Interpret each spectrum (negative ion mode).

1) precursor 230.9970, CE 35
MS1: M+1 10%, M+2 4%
strong (>30%): 151.0397 [C8H7O3- loss of SO3]
medium (5-30%): 92.0265 [C6H4O-•] 136.0162 [C7H4O3-•] 230.9966 [C8H7O6S- precursor]
weak (<5%): 110.9753
Call: Likely formula C8H8O6S ([M-H]-, ion C8H7O6S-). Estimated probability 1.00. tR 9.4 min.
Chance of each structure for C8H8O6S [M-H]-: methyl-4-hydroxybenzoate O-sulfate, COC(=O)c1ccc(OS(=O)(=O)O)cc1, p=0.49; Vanillin-4-sulfate, COc1cc(C=O)ccc1OS(=O)(=O)O, p=0.04; COC(=O)c1cccc(OS(=O)(=O)O)c1 (in silico), p=0.03; other, p=0.44

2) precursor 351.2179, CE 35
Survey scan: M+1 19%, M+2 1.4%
strong (>30%): 59.0135 [C2H3O2-] 109.0656 [C7H9O-] 189.1283 [C13H17O-] 207.1025 [C12H15O3-] 271.2067 [C19H27O- loss of CH4O4] 315.1960 [C20H27O3- loss of 2 H2O] 333.2072 [C20H29O4- loss of H2O]
medium (5-30%): 57.0342 [C3H5O-] 69.0344 81.0343 83.0499 95.0499 [C6H7O-] 96.9598 107.0500 [C7H7O-] 113.0968 [C7H13O-] 121.0656 [C8H9O-] 135.0812 [C9H11O-] 163.1124 [C11H15O-] 175.1126 [C12H15O-] 191.1438 [C13H19O-] 195.1023 217.1226 217.1594 [C15H21O-] 233.1184 [C14H17O3-] 235.1340 [C14H19O3-]
weak (<5%): 63.9378 65.0393 [C5H5-] 67.0551 [C5H7-] 105.9991 114.0236 137.0965 151.1450 161.0968 [C11H13O-] 187.1120 [C13H15O-] 296.2504
Call: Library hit: Prostaglandin E2; C20H32O5; [M-H]-; CCCCCC(O)C=CC1C(O)CC(=O)C1CC=CCCCC(=O)O. Could also be prostaglandin h2 (CCCCCC(O)C=CC1C2CC(OO2)C1CC=CCCCC(=O)O). tR 9.5 min.

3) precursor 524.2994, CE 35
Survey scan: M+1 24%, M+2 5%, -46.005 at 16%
strong (>30%): 78.9587 [O3P-] 152.9955 [C3H6O5P-]
medium (5-30%): 437.2670 [C21H42O7P- loss of C3H5NO2] 524.2998 [C24H47NO9P- precursor]
weak (<5%): 96.9693 171.0062 [C3H8O6P-]
Call: Lipid LPS 18:0 (C24H48NO9P, [M-H]-), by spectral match. The spectrum gives chain length, not branching or attachment site. tR 9.5 min.

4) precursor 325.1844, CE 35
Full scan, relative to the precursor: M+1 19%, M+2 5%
strong (>30%): 183.0118 [C8H7O3S-] 325.1840 [C18H29O3S- precursor]
medium (5-30%): 184.0198
weak (<5%): 79.9570 170.0038 197.0273 [C9H9O3S-] 198.0353
Call: Ion formula C18H29O3S-; adduct and structure open. Class: Benzene and substituted derivatives. Estimated probability 1.00. tR 9.5 min.

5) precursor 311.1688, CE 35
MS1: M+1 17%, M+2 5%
strong (>30%): 183.0118 [C8H7O3S-] 311.1684 [C17H27O3S- precursor]
medium (5-30%): 146.9609 174.9557 184.0198 [C8H8O3S-•]
weak (<5%): 119.0497 170.0039 197.0274 [C9H9O3S-]
Call: Likely formula C17H28O3S ([M-H]-, ion C17H27O3S-). Estimated probability 0.99. tR 9.5 min.
Chance of each structure for C17H28O3S [M-H]-: 4-undecan-3-ylbenzenesulfonic acid, CCCCCCCCC(CC)c1ccc(S(=O)(=O)O)cc1, p=0.12; 4-undecan-6-ylbenzenesulfonic acid, CCCCCC(CCCCC)c1ccc(S(=O)(=O)O)cc1, p=0.11; 4-undecan-2-ylbenzenesulfonic acid, CCCCCCCCCC(C)c1ccc(S(=O)(=O)O)cc1, p=0.06; C11-LAS, CCCCCCC(CCCC)c1ccc(S(=O)(=O)O)cc1, p=0.05; other, p=0.66

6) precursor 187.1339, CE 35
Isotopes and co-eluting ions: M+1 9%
strong (>30%): 59.0135 [C2H3O2-]
medium (5-30%): 66.0552 116.9835
weak (<5%): 96.0252 110.0711 114.0110 187.1340 [C10H19O3- precursor]
Call: Ion formula C10H19O3-; adduct and structure open. Estimated probability 1.00. tR 9.5 min.

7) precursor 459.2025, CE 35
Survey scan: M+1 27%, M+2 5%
strong (>30%): 125.0968 [C8H13O-] 187.0979 [C9H15O4-] 254.2111 307.9672
Call: Ion formula C25H31O8-; adduct and structure open. Estimated probability 0.92. tR 9.5 min.
Chance of each structure for C24H30O6 [M+HCOO]-: Eplerenone, COC(=O)C1CC2=CC(=O)CCC2(C)C23OC2CC2(C)C(CCC24CCC(=O)O4)C13, p=0.11; other, p=0.89

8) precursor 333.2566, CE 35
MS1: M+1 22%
strong (>30%): 80.9744 [H2O3P-] 333.2560 [C18H38O3P- precursor]
medium (5-30%): 78.9588 [O3P-] 265.1479
weak (<5%): 62.9637 73.0405 74.0633 96.9597 181.2003 235.0498
Call: Likely formula C18H39O3P ([M-H]-, ion C18H38O3P-). Estimated probability 0.94. tR 9.5 min.
Chance of each structure for C18H39O3P [M-H]-: CCCCCCCCCCCCCCCCCCO[PH](=O)O, p=0.29; octadecan-3-yl dihydrogen phosphite, CCCCCCCCCCCCCCCC(CC)OP(O)O, p=0.03; CC(C)CCCCCCCCCCCCCCCOP(O)O (in silico), p=0.03; other, p=0.65

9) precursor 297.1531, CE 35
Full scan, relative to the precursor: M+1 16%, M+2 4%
strong (>30%): 183.0119 [C8H7O3S-] 297.1526 [C16H25O3S- precursor]
medium (5-30%): 184.0196 [C8H8O3S-•]
weak (<5%): 79.9571 96.9597 119.0499 197.0275 198.0358
Call: Ion formula C16H25O3S-; adduct and structure open. Class: Benzene and substituted derivatives. Estimated probability 1.00. tR 9.6 min.

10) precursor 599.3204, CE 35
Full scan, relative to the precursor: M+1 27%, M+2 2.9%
strong (>30%): 78.9587 [O3P-] 152.9955 [C3H6O5P-] 241.0116 [C6H10O8P-] 283.2640 [C18H35O2-] 599.3198 [C27H52O12P- precursor]
medium (5-30%): 96.9694 [H2O4P-] 315.0480 [C9H16O10P-]
weak (<5%): 100.9336 223.0012 301.1189 381.3481 419.2552 431.9323 549.7570
Call: [M-H]- of LPI 18:0, C27H53O12P (rule-based lipid annotation). tR 9.6 min.

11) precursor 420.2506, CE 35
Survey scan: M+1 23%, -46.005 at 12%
strong (>30%): 374.2447 [C21H32N3O3- loss of CH2O2]
weak (<5%): 375.2478
Call: Ion formula C22H34N3O5-; adduct and structure open. Estimated probability 0.98. tR 9.6 min.

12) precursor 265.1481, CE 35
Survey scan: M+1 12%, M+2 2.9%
strong (>30%): 96.9598 [HO4S-] 265.1476 [C12H25O4S- precursor]
weak (<5%): 79.9571
Call: Dodecyl sulfate, CCCCCCCCCCCCOS(=O)(=O)O or a close isomer (C12H26O4S, [M-H]-). Estimated probability 0.91. tR 9.6 min.
Chance of each structure for C12H26O4S [M-H]-: Dodecyl sulfate, CCCCCCCCCCCCOS(=O)(=O)O, p=0.91; other, p=0.09

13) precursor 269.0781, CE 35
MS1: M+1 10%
strong (>30%): 269.0777 [C11H13N2O6- precursor]
medium (5-30%): 65.9982 [C3NO-] 72.9928 [C2HO3-] 79.9570 107.0373 [C6H5NO-•] 134.0608 [C8H8NO-] 148.0766 [C9H10NO-] 161.0475 [C9H7NO2-•] 193.0747 [C10H11NO3-•] 222.0771 223.0720 [C10H11N2O4- loss of CH2O2]
weak (<5%): 71.9483 84.0808 [C5H10N-] 150.0920 [C9H12NO-] 151.0273 [C7H5NO3-•]
Call: Ion formula C11H13N2O6-; adduct and structure open. Estimated probability 0.99. tR 9.6 min.

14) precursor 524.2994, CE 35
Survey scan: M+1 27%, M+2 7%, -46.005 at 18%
strong (>30%): 78.9587 [O3P-] 152.9955 [C3H6O5P-]
medium (5-30%): 437.2670 [C21H42O7P- loss of C3H5NO2] 524.3000 [C24H47NO9P- precursor]
weak (<5%): 96.9692 171.0060 [C3H8O6P-] 283.2640 [C18H35O2-] 327.2330
Call: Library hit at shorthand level: LPS 18:0 | C24H48NO9P | [M-H]-. Branching and the place of the chain on the backbone are not determined. tR 9.6 min.

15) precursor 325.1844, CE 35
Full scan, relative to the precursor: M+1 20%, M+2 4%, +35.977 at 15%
strong (>30%): 183.0118 [C8H7O3S-] 325.1840 [C18H29O3S- precursor]
medium (5-30%): 184.0197 [C8H8O3S-•]
weak (<5%): 170.0039 197.0275 [C9H9O3S-]
Call: Ion formula C18H29O3S-; adduct and structure open. Class: Benzene and substituted derivatives. Estimated probability 1.00. tR 9.6 min.

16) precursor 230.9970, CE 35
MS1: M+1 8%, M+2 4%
strong (>30%): 151.0397 [C8H7O3- loss of SO3]
medium (5-30%): 92.0265 [C6H4O-•] 136.0162 [C7H4O3-•] 230.9967 [C8H7O6S- precursor]
weak (<5%): 110.9754
Call: Likely formula C8H8O6S ([M-H]-, ion C8H7O6S-). Estimated probability 1.00. tR 9.6 min.
Chance of each structure for C8H8O6S [M-H]-: methyl-4-hydroxybenzoate O-sulfate, COC(=O)c1ccc(OS(=O)(=O)O)cc1, p=0.49; Vanillin-4-sulfate, COc1cc(C=O)ccc1OS(=O)(=O)O, p=0.04; COC(=O)c1cccc(OS(=O)(=O)O)c1 (in silico), p=0.03; other, p=0.44

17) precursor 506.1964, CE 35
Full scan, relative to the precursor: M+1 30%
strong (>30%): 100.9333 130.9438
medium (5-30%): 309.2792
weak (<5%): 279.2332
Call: No confident match or formula. tR 9.6 min.

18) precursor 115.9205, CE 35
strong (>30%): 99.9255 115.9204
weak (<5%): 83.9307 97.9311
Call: Unknown. tR 9.6 min.

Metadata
Species: Homo sapiens
Instrument: Thermo Fusion Tribrid Orbitrap
Treatment: none (non-IBD control)
Material: colon biopsy
Clinical group: non-IBD control
Sample metadata: sample source: Biopsy; factor: Control
Dataset: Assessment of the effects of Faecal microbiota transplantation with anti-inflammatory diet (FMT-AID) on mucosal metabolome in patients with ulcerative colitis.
